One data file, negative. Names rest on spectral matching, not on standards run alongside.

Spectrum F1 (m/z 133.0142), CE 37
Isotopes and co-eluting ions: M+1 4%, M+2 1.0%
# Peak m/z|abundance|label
71.014|76|C3H3O2- (CH2O3 lost)
72.993|21|C2HO3- (C2H4O2 lost)
89.024|7|C3H5O3- (CO2 lost)
115.004|100|C4H3O4- (H2O lost)
133.014|25|precursor
The ion is C4H5O5-. Likely class: Hydroxy acids and derivatives. tR 1437 s.

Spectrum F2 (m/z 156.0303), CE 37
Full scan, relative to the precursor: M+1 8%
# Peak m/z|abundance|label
70.030|64|C3H4NO- (C3H2O3 lost)
84.009|96|C3H2NO2- (C3H4O2 lost)
98.025|64|C4H4NO2- (C2H2O2 lost)
112.040|100|C5H6NO2- (CO2 lost)
156.031|85|precursor
Ion C6H6NO4-, likely [M-H]- of C6H7NO4; structure open. tR 1563 s.
Ranked candidates for C6H7NO4 [M-H]-: 3-(5-oxo-2H-1,2-oxazol-3-yl)propanoic acid, O=C(O)CCc1cc(=O)o[nH]1, p=15%; 2-(2,5-dioxopyrrolidin-1-yl)acetic acid, O=C(O)CN1C(=O)CCC1=O, p=5%; something else, p=80%

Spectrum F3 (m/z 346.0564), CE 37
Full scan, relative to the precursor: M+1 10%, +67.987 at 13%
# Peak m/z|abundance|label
78.959|100|O3P-
96.970|22|H2O4P-
100.946|5|
134.047|13|C5H4N5-
150.980|3|C3H4O5P- (C7H9N5O2 lost)
346.057|34|precursor
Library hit: adenosine 5'-monophosphate; C10H14N5O7P; [M-H]-; OP(=O)(O)OCC1OC(n2cnc3c(N)ncnc32)C(O)C1O. Alternative with the same formula: 3'-AMP (Nc1ncnc2c1ncn2C1OC(CO)C(OP(=O)(O)O)C1O). tR 1558 s.

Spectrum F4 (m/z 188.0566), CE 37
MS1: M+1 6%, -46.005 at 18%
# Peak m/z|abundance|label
58.030|16|C2H4NO- (C5H6O4 lost)
59.014|50|C2H3O2- acetate or sugar cross-ring ion
72.046|20|
76.946|5|
100.077|10|C5H10NO- (C2O4 lost)
102.056|99|C4H8NO2- (C3H2O3 lost)
126.057|6|C6H8NO2- (CH2O3 lost)
127.958|4|
128.035|100|C5H6NO3- (piece *CC(NC(C)=O)C(=O)O)
144.067|35|C6H10NO3- (CO2 lost)
146.046|8|C5H8NO4- (C2H2O lost)
170.046|29|C7H8NO4- (H2O lost)
188.056|36|precursor
Neutral formula C7H11NO5 ([M-H]-); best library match N-acetyl-dl-glutamic acid, SMILES CC(=O)NC(CCC(=O)O)C(=O)O. A positional isomer or stereoisomer could give the same spectrum. (Carboxylic acids and derivatives). tR 1454 s.

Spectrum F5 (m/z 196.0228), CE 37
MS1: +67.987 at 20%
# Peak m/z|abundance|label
122.949|10|
150.018|15|C5H5NNaO3- (CH2O2 lost)
152.033|20|C5H7NNaO3- (CO2 lost)
174.923|12|
178.012|63|C6H5NNaO4- (H2O lost)
196.023|100|precursor
The ion is C6H7NNaO5-. Likely class: Carboxylic acids and derivatives. This ion alone may not settle the call. tR 1569 s.

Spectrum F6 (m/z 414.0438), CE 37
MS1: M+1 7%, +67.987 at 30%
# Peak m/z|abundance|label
60.940|7|
78.959|100|O3P-
96.970|15|H2O4P-
134.047|34|
134.105|7|
157.204|8|
196.963|8|
276.774|8|
346.056|77|C10H13N5O7P- (CHNaO2 lost)
368.037|9|C10H12N5NaO7P- (CH2O2 lost)
The ion is C11H14N5NaO9P-. Likely class: Purine nucleotides. This ion alone may not settle the call. tR 1539 s.

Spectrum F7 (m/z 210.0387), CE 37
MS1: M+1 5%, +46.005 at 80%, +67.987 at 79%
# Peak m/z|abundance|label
84.942|5|
98.025|6|C4H4NO2- (C3H5NaO3 lost)
103.122|5|
138.018|6|C4H5NNaO3- (C3H4O2 lost)
150.017|39|C5H5NNaO3- (C2H4O2 lost)
164.034|7|
166.049|54|C6H9NNaO3- (CO2 lost)
168.028|20|C5H7NNaO4- (C2H2O lost)
192.028|26|C7H7NNaO4- (H2O lost)
210.039|100|precursor
The ion is C7H9NNaO5-. Likely class: Carboxylic acids and derivatives. This ion alone may not settle the call. tR 1459 s.

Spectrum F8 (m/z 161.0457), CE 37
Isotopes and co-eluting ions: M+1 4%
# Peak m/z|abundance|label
59.014|14|C2H3O2- (C4H6O3 lost)
73.030|7|C3H5O2- (C3H4O3 lost)
99.045|60|C5H7O2- (CH2O3 lost)
101.024|100|C4H5O3- (C2H4O2 lost)
115.882|8|
117.019|6|C4H5O4- (C2H4O lost)
143.035|17|C6H7O4- (H2O lost)
145.853|7|
161.046|11|precursor
The ion is C6H9O5-. tR 1418 s.

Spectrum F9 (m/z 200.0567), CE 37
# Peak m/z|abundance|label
70.030|100|C3H4NO- (C5H6O4 lost)
112.077|63|C6H10NO- (C2O4 lost)
138.056|12|C7H8NO2- (CH2O3 lost)
156.067|20|C7H10NO3- (CO2 lost)
164.922|13|
182.046|31|C8H8NO4- (H2O lost)
Ion C8H10NO5-, likely [M-H]- of C8H11NO5; structure open. Likely class: Carboxylic acids and derivatives. tR 1550 s.
Ranked candidates for C8H11NO5 [M-H]-: 2-(prop-2-enoylamino)pentanedioic acid, C=CC(=O)NC(CCC(=O)O)C(=O)O, p=35%; 4-(3-carboxypropylamino)-4-oxobut-2-enoic acid, O=C(O)C=CC(=O)NCCCC(=O)O, p=4%; something else, p=61%

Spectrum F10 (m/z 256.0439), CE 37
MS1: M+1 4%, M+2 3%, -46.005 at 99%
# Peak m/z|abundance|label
102.056|24|C4H8NO2- (C4H3NaO5 lost)
128.036|46|C5H6NO3- (C3H5NaO4 lost)
144.067|13|C6H10NO3- (C2HNaO4 lost)
170.047|17|C7H8NO4- (CH3NaO3 lost)
184.047|18|C4H10NO7- (C4HNa lost)
188.057|100|C7H10NO5- (CHNaO2 lost)
196.011|60|
210.040|86|
228.038|44|
The ion is C8H11NNaO7-. Likely class: Carboxylic acids and derivatives. This ion alone may not settle the call. tR 1461 s.

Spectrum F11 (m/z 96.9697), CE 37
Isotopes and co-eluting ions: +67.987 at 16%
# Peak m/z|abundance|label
78.959|100|O3P- (H2O lost)
96.970|9|precursor
The ion is H2O4P-. May be an in-source fragment. tR 1475 s.

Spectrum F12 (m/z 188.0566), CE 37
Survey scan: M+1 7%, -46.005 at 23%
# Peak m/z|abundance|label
59.014|48|C2H3O2- acetate or sugar cross-ring ion
72.046|12|
87.879|6|
100.077|13|C5H10NO- (C2O4 lost)
102.056|73|C4H8NO2- (C3H2O3 lost)
128.035|100|C5H6NO3- (piece *CC(NC(C)=O)C(=O)O)
144.067|29|C6H10NO3- (CO2 lost)
146.046|8|C5H8NO4- (C2H2O lost)
170.046|25|C7H8NO4- (H2O lost)
188.057|30|precursor
Level 2: N-acetyl-dl-glutamic acid | C7H11NO5 | [M-H]- | CC(=O)NC(CCC(=O)O)C(=O)O No standard was run, so an isomer is possible. Class: Carboxylic acids and derivatives. tR 1479 s.

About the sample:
Species: Mus musculus
Mass spectrometer: Thermo Q Exactive Plus Orbitrap
Treatment: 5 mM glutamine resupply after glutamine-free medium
Material: primary hepatocytes
Genotype: wild type
Time: 60 min after glutamine
This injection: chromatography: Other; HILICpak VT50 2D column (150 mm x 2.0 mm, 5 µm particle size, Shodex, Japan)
Project: GLS2KO vs WT mouse hepatocytes
Repository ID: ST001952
